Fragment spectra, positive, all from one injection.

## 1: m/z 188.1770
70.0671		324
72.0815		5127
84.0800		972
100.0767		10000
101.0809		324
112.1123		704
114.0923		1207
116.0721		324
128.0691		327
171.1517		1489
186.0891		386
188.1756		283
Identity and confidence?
Neutral formula C9H21N3O ([M+H]+); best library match N1-Acetylspermidine, SMILES CC(=O)NCCCNCCCCN. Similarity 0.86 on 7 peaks. Elutes at 16 s.
Peak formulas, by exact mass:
m/z 72.0815 C4H10N+ (*CCCCN)
m/z 100.0767 C5H10NO+ (*CCCNC(C)=O)
m/z 112.1123 C7H14N+ (loss of C2H8N2O)
m/z 114.0923 C6H12NO+ (loss of C3H10N2)
m/z 171.1517 C9H19N2O+ (loss of NH3)
m/z 188.1756 precursor

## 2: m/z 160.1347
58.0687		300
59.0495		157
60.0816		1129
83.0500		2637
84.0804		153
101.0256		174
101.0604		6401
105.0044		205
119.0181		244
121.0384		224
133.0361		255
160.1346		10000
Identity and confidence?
Ion formula C8H18NO2+; adduct and structure open. Elutes at 17 s.
Peak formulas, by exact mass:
m/z 60.0816 C3H10N+
m/z 83.0500 C5H7O+ (loss of C3H11NO)
m/z 101.0604 C5H9O2+ (loss of C3H9N)
m/z 160.1346 precursor

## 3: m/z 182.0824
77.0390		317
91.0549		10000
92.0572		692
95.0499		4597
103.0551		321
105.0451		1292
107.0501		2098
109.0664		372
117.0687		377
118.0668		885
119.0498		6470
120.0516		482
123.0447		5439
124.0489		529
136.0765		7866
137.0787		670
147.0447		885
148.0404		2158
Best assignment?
C9H11NO3, seen as [M+H]+. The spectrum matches Tyrosine, c1cc(CC(N)C(=O)O)ccc1O (MSI level 2). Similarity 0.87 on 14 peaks. Elutes at 22 s.
Peak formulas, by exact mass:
m/z 77.0390 C6H5+ phenyl
m/z 91.0549 C7H7+ benzyl/tropylium
m/z 95.0499 C6H7O+ (*c1ccc(O)cc1)
m/z 103.0551 C8H7+ (loss of CH5NO3)
m/z 107.0501 C7H7O+ hydroxybenzyl
m/z 109.0664 C7H9O+ (*Cc1ccc(O)cc1)
m/z 118.0668 C8H8N+ (loss of CH2O2 + H2O)
m/z 119.0498 C8H7O+ (loss of CH5NO2)
m/z 123.0447 C7H7O2+ (loss of C2H5NO)
m/z 136.0765 C8H10NO+ tyrosine immonium
m/z 147.0447 C9H7O2+ (loss of H2O + NH3)

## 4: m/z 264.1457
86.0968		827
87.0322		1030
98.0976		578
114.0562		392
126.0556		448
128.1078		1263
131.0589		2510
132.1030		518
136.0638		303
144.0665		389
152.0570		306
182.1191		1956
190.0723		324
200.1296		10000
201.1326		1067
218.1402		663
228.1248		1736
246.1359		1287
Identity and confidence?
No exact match. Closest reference: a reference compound, CC(C)(C)C(N)C(=O)OCC(=O)C(O)C(O)C(O)CO ([M+H]+ 294.1547), shifted by -30.0106 (-CH2O). That gives C11H21NO6 ([M+H]+). The link is tentative. Elutes at 24 s.
Peak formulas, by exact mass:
m/z 86.0968 C5H12N+
m/z 98.0976 C6H12N+
m/z 126.0556 C6H8NO2+
m/z 128.1078 C7H14NO+
m/z 132.1030 C6H14NO2+
m/z 182.1191 C10H16NO2+ (loss of CH6O4)
m/z 200.1296 C10H18NO3+ (loss of CH2O2 + H2O)
m/z 218.1402 C10H20NO4+ (loss of CH2O2)
m/z 228.1248 C11H18NO4+ (loss of 2 H2O)
m/z 246.1359 C11H20NO5+ (loss of H2O)

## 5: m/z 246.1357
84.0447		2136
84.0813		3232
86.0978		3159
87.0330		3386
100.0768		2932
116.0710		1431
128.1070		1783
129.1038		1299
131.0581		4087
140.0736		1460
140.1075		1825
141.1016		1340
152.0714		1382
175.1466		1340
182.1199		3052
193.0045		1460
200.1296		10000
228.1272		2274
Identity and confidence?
Ion formula C11H20NO5+; adduct and structure open. Likely class: Carboxylic acids and derivatives. Elutes at 26 s.
Peak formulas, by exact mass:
m/z 84.0447 C4H6NO+
m/z 84.0813 C5H10N+
m/z 86.0978 C5H12N+
m/z 100.0768 C5H10NO+
m/z 116.0710 C5H10NO2+
m/z 128.1070 C7H14NO+
m/z 140.1075 C8H14NO+
m/z 152.0714 C8H10NO2+ (loss of C3H10O3)
m/z 182.1199 C10H16NO2+ (loss of CH2O2 + H2O)
m/z 200.1296 C10H18NO3+ (loss of CH2O2)

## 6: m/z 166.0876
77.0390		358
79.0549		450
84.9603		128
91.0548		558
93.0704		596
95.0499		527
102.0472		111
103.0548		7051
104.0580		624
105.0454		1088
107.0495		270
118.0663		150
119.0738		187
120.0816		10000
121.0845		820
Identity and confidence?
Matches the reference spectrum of Phenylalanine. Formula C9H11NO2, ion [M+H]+, structure NC(Cc1ccccc1)C(=O)O. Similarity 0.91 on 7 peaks. Elutes at 27 s.
Peak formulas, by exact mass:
m/z 79.0549 C6H7+ (*c1ccccc1)
m/z 91.0548 C7H7+ benzyl/tropylium
m/z 93.0704 C7H9+ (*Cc1ccccc1)
m/z 95.0499 C6H7O+ (loss of C3H5NO)
m/z 103.0548 C8H7+ (loss of CH5NO2)
m/z 118.0663 C8H8N+ (loss of CH4O2)
m/z 120.0816 C8H10N+ phenylalanine immonium

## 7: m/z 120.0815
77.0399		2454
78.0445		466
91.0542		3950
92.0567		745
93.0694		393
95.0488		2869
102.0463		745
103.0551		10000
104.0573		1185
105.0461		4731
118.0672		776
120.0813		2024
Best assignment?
Ion formula C8H10N+; adduct and structure open. Possibly formed in the source. Elutes at 29 s.
Peak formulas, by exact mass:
m/z 77.0399 C6H5+ (loss of C2H5N)
m/z 91.0542 C7H7+ (loss of CH3N)
m/z 103.0551 C8H7+ (loss of NH3)
m/z 120.0813 precursor

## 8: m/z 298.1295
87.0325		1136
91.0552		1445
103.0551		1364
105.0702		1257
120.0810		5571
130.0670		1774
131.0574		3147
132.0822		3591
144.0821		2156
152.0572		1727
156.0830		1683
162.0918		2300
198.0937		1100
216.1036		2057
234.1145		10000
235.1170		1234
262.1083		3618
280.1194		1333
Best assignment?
C14H20NO6+; most likely C14H19NO6 as [M+H]+. No structure assigned. Likely class: Carboxylic acids and derivatives. Elutes at 30 s.
Chance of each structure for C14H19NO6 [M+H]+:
O=C(O)C(Cc1ccccc1)NCC1(O)OCC(O)C1O 0.28
O=CC(NC(Cc1ccccc1)C(=O)O)C(O)C(O)CO (in silico) 0.05
O=C(O)C(Cc1ccccc1)N=CC(O)C(O)C(O)CO (in silico) 0.03
none of these 0.64
Peak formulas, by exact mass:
m/z 91.0552 C7H7+
m/z 103.0551 C8H7+
m/z 105.0702 C8H9+
m/z 120.0810 C8H10N+
m/z 130.0670 C9H8N+
m/z 132.0822 C9H10N+
m/z 144.0821 C10H10N+
m/z 152.0572 C4H10NO5+
m/z 156.0830 C11H10N+
m/z 162.0918 C10H12NO+
m/z 198.0937 C13H12NO+
m/z 216.1036 C13H14NO2+ (loss of CH6O4)
m/z 234.1145 C13H16NO3+ (loss of CH2O2 + H2O)
m/z 262.1083 C14H16NO4+ (loss of 2 H2O)
m/z 280.1194 C14H18NO5+ (loss of H2O)

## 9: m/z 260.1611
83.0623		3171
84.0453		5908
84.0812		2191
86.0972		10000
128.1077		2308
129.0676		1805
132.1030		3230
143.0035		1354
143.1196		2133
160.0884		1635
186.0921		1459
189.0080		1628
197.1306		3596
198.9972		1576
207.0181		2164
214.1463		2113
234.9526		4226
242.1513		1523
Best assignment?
C11H22N3O4+; most likely C11H21N3O4 as [M+H]+. No structure assigned. Elutes at 32 s.
Chance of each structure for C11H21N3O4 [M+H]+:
Gln-Ile, CCC(C)C(NC(=O)C(N)CCC(N)=O)C(=O)O 0.06
Gln-Leu, CC(C)CC(NC(=O)C(N)CCC(N)=O)C(=O)O 0.05
none of these 0.89
Peak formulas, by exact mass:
m/z 84.0453 C4H6NO+
m/z 84.0812 C5H10N+
m/z 86.0972 C5H12N+
m/z 128.1077 C7H14NO+
m/z 129.0676 C5H9N2O2+
m/z 132.1030 C6H14NO2+
m/z 143.1196 C7H15N2O+
m/z 160.0884 C9H10N3+
m/z 197.1306 C10H17N2O2+ (loss of CH5NO2)
m/z 242.1513 C11H20N3O3+ (loss of H2O)

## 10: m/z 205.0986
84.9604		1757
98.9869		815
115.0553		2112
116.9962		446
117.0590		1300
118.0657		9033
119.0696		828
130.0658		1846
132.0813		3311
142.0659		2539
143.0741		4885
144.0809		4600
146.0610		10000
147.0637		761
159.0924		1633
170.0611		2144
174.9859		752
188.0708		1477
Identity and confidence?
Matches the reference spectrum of Tryptophan. Formula C11H12N2O2, ion [M+H]+, structure NC(Cc1c[nH]c2ccccc12)C(=O)O. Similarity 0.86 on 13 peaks. Elutes at 47 s.
Peak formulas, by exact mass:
m/z 115.0553 C9H7+ (loss of C2H6N2O2)
m/z 117.0590 C8H7N+•
m/z 118.0657 C8H8N+ (*c1c[nH]c2ccccc12)
m/z 130.0658 C9H8N+ indolylmethyl (quinolinium)
m/z 132.0813 C9H10N+ (*Cc1c[nH]c2ccccc12)
m/z 142.0659 C10H8N+ (loss of CH5NO2)
m/z 143.0741 C10H9N+•
m/z 144.0809 C10H10N+ (loss of CH3NO2)
m/z 146.0610 C9H8NO+ (loss of C2H5NO)
m/z 159.0924 C10H11N2+ tryptophan immonium
m/z 170.0611 C11H8NO+ (loss of H2O + NH3)
m/z 188.0708 C11H10NO2+ (loss of NH3)

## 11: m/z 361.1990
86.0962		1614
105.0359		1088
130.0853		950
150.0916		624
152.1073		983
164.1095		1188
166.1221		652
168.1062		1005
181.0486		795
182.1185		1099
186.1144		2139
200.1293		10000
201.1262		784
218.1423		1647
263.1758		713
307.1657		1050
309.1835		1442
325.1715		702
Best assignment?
Ion formula C16H29N2O7+; adduct and structure open. Elutes at 81 s.
Peak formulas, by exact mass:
m/z 86.0962 C5H12N+
m/z 150.0916 C9H12NO+
m/z 152.1073 C9H14NO+
m/z 182.1185 C10H16NO2+
m/z 186.1144 C9H16NO3+
m/z 200.1293 C10H18NO3+
m/z 201.1262 C9H17N2O3+
m/z 218.1423 C13H18N2O+•
m/z 263.1758 C15H23N2O2+ (loss of CH6O5)
m/z 307.1657 C16H23N2O4+ (loss of 3 H2O)

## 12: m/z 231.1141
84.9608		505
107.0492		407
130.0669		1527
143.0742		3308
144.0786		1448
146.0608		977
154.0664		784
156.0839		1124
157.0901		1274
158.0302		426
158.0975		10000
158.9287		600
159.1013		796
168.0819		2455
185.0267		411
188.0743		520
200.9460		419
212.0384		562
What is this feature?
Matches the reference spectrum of Tetrahydroharman-3-carboxylic acid. Formula C13H14N2O2, ion [M+H]+, structure OC(=O)C1Cc2c([nH]c3ccccc23)C(C)N1. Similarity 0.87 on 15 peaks. Elutes at 117 s.
Peak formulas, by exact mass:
m/z 130.0669 C9H8N+ indolylmethyl (quinolinium)
m/z 143.0742 C10H9N+•
m/z 146.0608 C9H8NO+ (loss of C4H7NO)
m/z 154.0664 C11H8N+ (loss of C2H7NO2)
m/z 157.0901 C11H11N+•
m/z 158.0975 C11H12N+ (loss of C2H3NO2)
m/z 168.0819 C12H10N+ (loss of CH5NO2)

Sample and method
Organism: Homo sapiens
Instrument: impact
Method: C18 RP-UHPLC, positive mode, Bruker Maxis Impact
Material: Stool
Study: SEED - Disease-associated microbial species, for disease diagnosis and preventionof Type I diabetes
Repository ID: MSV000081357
